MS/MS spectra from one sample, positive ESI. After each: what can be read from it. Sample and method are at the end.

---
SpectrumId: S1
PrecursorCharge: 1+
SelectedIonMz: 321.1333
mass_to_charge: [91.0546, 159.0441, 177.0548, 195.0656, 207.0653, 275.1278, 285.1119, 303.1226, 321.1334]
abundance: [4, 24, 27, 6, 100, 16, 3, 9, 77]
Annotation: mycophenolic acid, C17H20O6, [M+H]+, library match (level 2). SMILES COc1c(C)c2c(c(O)c1CC=C(C)CCC(=O)O)C(=O)OC2 Isomers are not excluded. (Isocoumarans). Elutes at 3.5 min.

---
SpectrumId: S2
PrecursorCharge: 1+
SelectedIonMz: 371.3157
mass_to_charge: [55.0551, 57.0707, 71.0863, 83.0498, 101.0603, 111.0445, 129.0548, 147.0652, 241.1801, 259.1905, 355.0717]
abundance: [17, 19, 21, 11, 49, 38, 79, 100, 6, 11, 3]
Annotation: C22H42O4, seen as [M+H]+. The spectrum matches Di(2-ethylhexyl) adipate, CCCCC(CC)COC(=O)CCCCC(=O)OCC(CC)CCCC (MSI level 2). Compound class: Lipids and lipid-like molecules > Fatty Acyls. Elutes at 3.5 min.

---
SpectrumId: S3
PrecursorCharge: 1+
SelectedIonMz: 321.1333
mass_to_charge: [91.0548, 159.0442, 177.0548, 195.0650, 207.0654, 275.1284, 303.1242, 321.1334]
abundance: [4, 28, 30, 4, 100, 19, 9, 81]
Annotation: Neutral formula C17H20O6 ([M+H]+); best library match mycophenolic acid, SMILES COc1c(C)c2c(c(O)c1CC=C(C)CCC(=O)O)C(=O)OC2. A positional isomer or stereoisomer could give the same spectrum. Belongs to Organoheterocyclic compounds / Isocoumarans. Elutes at 3.6 min.

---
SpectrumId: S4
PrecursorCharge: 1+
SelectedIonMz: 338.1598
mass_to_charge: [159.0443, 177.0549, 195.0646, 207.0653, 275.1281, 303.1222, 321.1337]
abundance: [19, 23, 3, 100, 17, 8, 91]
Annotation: mycophenolic acid, C17H20O6, [M+NH4]+, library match (level 2). SMILES C(Cc1c(O)c2c(c(C)c1OC)COC2=O)=C(C)CCC(=O)O Stereochemistry is not determined. Class: Organoheterocyclic compounds > Isocoumarans. Elutes at 3.4 min.

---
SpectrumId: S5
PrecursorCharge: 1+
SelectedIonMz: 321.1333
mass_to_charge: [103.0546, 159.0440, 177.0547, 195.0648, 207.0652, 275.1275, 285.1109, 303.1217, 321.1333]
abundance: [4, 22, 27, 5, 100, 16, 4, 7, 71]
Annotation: C17H20O6, seen as [M+H]+. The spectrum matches mycophenolic acid, COc1c(C)c2c(c(O)c1CC=C(C)CCC(=O)O)C(=O)OC2 (MSI level 2). Compound class: Organoheterocyclic compounds / Isocoumarans. Elutes at 3.5 min.

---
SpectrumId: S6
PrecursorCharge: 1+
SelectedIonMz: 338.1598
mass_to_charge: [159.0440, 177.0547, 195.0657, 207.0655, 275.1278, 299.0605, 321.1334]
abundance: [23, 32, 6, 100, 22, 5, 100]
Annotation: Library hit: mycophenolic acid; C17H20O6; [M+NH4]+; COc1c(C)c2c(c(O)c1CC=C(C)CCC(=O)O)C(=O)OC2. (Organoheterocyclic compounds / Isocoumarans). Elutes at 3.5 min.

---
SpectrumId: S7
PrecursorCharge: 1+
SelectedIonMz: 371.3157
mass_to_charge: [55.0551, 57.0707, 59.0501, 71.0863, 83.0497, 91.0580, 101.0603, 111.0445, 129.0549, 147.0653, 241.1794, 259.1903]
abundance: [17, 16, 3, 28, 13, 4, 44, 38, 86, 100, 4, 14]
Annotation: [M+H]+, C22H42O4, CCCCC(CC)COC(=O)CCCCC(=O)OCC(CC)CCCC, Di(2-ethylhexyl) adipate [level 2] Regioisomers cannot be ruled out by MS2. (Lipids and lipid-like molecules / Fatty Acyls). Elutes at 3.5 min.

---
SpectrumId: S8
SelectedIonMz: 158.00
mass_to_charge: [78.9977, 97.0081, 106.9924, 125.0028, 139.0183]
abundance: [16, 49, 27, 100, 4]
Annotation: Unassigned. Elutes at 3.6 min.

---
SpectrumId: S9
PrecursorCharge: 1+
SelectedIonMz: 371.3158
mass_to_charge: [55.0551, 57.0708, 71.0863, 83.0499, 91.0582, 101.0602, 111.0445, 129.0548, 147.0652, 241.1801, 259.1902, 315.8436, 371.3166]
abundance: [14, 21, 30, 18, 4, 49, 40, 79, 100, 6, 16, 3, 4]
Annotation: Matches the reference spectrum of Di(2-ethylhexyl) adipate. Formula C22H42O4, ion [M+H]+, structure CCCCC(CC)COC(=O)CCCCC(=O)OCC(CC)CCCC. Class: Fatty Acyls. Elutes at 3.6 min.

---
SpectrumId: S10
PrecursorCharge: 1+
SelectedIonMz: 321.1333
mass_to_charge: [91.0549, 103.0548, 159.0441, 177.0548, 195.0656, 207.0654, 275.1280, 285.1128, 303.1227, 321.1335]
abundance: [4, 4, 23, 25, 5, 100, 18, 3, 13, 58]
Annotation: C17H20O6, seen as [M+H]+. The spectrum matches mycophenolic acid, COc1c(C)c2c(c(O)c1CC=C(C)CCC(=O)O)C(=O)OC2 (MSI level 2). (Organoheterocyclic compounds > Isocoumarans) May be an in-source fragment of S4. Elutes at 3.4 min.

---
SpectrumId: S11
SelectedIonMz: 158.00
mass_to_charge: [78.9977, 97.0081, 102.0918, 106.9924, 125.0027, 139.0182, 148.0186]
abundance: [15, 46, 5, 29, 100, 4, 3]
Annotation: Not annotated. Elutes at 3.3 min.

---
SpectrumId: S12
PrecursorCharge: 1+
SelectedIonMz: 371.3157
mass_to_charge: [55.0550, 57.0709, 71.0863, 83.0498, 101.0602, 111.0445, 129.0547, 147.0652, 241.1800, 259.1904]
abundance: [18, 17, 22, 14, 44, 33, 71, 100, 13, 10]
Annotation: [M+H]+, C22H42O4, CCCCC(CC)COC(=O)CCCCC(=O)OCC(CC)CCCC, Di(2-ethylhexyl) adipate [level 2] No standard was run, so an isomer is possible. Belongs to Fatty Acyls. Elutes at 3.6 min.

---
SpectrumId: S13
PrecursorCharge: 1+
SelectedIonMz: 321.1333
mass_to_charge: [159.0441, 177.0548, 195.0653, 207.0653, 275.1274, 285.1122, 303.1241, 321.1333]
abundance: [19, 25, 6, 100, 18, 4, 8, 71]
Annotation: Putatively mycophenolic acid (C17H20O6, [M+H]+): c12c(C)c(OC)c(CC=C(C)CCC(=O)O)c(O)c1C(=O)OC2. (Organoheterocyclic compounds / Isocoumarans). Elutes at 3.6 min.

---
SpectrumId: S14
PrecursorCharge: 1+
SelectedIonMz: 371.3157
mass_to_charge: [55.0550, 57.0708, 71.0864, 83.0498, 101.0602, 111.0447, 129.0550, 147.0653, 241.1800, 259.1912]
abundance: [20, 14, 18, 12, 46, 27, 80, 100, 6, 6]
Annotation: Di(2-ethylhexyl) adipate, C22H42O4, [M+H]+, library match (level 2). SMILES CCCCC(CC)COC(=O)CCCCC(=O)OCC(CC)CCCC Stereochemistry is not determined. (Fatty Acyls). Elutes at 3.3 min.

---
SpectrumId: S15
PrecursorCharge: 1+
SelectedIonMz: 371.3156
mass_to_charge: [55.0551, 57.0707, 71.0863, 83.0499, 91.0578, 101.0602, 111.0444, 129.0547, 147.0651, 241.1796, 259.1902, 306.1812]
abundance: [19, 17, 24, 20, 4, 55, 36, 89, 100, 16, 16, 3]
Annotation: Di(2-ethylhexyl) adipate, C22H42O4, [M+H]+, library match (level 2). SMILES CCCCC(CC)COC(=O)CCCCC(=O)OCC(CC)CCCC A positional isomer or stereoisomer could give the same spectrum. Belongs to Lipids and lipid-like molecules / Fatty Acyls. Elutes at 3.3 min.

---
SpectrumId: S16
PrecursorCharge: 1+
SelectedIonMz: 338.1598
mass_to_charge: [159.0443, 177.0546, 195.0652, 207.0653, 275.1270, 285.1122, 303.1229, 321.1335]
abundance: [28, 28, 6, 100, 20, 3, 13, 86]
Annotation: [M+NH4]+ of mycophenolic acid (C17H20O6); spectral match. COc1c(C)c2c(c(O)c1CC=C(C)CCC(=O)O)C(=O)OC2 Regioisomers cannot be ruled out by MS2. Compound class: Organoheterocyclic compounds / Isocoumarans. Elutes at 3.4 min.

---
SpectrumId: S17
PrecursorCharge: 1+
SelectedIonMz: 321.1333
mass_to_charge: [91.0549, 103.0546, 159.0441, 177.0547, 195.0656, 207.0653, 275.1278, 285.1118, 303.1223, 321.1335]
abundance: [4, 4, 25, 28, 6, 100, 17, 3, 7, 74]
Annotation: Putatively mycophenolic acid (C17H20O6, [M+H]+): COc1c(C)c2c(c(O)c1CC=C(C)CCC(=O)O)C(=O)OC2. Class: Organoheterocyclic compounds / Isocoumarans. Elutes at 3.5 min.

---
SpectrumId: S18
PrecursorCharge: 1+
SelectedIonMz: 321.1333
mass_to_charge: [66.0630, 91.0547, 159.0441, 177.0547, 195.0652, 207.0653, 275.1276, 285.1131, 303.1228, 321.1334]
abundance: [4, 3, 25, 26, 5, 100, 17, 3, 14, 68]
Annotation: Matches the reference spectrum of mycophenolic acid. Formula C17H20O6, ion [M+H]+, structure COc1c(C)c2c(c(O)c1CC=C(C)CCC(=O)O)C(=O)OC2. Class: Organoheterocyclic compounds > Isocoumarans. Co-elutes with S16, which gives this ion as a fragment: possibly formed in the source. Elutes at 3.4 min.

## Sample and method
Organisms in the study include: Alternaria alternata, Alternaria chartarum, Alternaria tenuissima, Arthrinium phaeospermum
MS platform: Q Exactive Plus
Preparation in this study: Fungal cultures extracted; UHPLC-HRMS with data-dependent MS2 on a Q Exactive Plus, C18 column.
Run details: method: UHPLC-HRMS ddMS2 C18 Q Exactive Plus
Data set: environmental fungi dataset 01
Tags: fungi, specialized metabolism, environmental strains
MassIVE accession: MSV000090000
